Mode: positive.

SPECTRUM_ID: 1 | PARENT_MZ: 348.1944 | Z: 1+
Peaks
348.1938[10] = C15H30N3O4S+ precursor
249.1255[27] = C10H21N2O3S+ (loss of C5H9NO)
231.1155[66] = C10H19N2O2S+
203.1207[100] = C9H19N2OS+
179.1729[4]
155.1175[88] = C8H15N2O+
110.0962[7] = C7H12N+
104.0527[42] = C4H10NS+
72.0811[54] = C4H10N+
56.0500[9] = C3H6N+
//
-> C15H30N3O4S+; most likely C15H29N3O4S as [M+H]+. No structure assigned. Elutes at 6.9 min.
Ranked candidates for C15H29N3O4S [M+H]+: Val-Met-Val, CSCCC(NC(=O)C(N)C(C)C)C(=O)NC(C(=O)O)C(C)C (48%); Met-Val-Val, CSCCC(N)C(=O)NC(C(=O)NC(C(=O)O)C(C)C)C(C)C (4%); not listed (48%)

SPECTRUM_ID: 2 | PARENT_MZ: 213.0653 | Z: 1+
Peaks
213.0654[100] = C12H9N2O2+ precursor
195.0551[5] = C12H7N2O+ (loss of H2O)
185.0706[62] = C11H9N2O+ (loss of CO)
179.1655[1]
167.1167[1]
167.0599[2]
86.0965[7]
72.0811[7]
70.0654[4]
//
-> C12H9N2O2+; most likely C12H8N2O2 as [M+H]+. No structure assigned. Elutes at 7.0 min.
Ranked candidates for C12H8N2O2 [M+H]+: 9H-pyrido[3,4-b]indole-3-carboxylic acid, O=C(O)c1cc2c(cn1)[nH]c1ccccc12 (30%); 9H-Pyrido[3,4-b]indole-1-carboxylic acid, O=C(O)c1nccc2c1[nH]c1ccccc12 (5%); not listed (65%)

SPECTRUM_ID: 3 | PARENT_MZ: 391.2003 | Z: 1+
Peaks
391.2003[18] = C16H31N4O5S+ precursor
316.1679[22] = C14H26N3O3S+ (loss of C2H5NO2)
242.1491[10] = C11H20N3O3+
203.0843[46]
189.1229[69] = C8H17N2O3+
175.0895[34] = C7H15N2OS+
157.1331[9] = C8H17N2O+
130.0685[12] = C6H12NS+
104.0527[22] = C4H10NS+
86.0965[100] = C5H12N+
//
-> C16H31N4O5S+; most likely C16H30N4O5S as [M+H]+. No structure assigned. Likely class: Polypeptides. Elutes at 6.9 min.
Ranked candidates for C16H30N4O5S [M+H]+: CSCCC(N)C(=O)NC(C)C(=O)NC(CC(C)C)C(=O)NCC(=O)O (in silico) (11%); not listed (89%)

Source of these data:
This injection: method: positive ionization, MS/MS, C18 HPLC-HRMS; run type: pooled QC
Project: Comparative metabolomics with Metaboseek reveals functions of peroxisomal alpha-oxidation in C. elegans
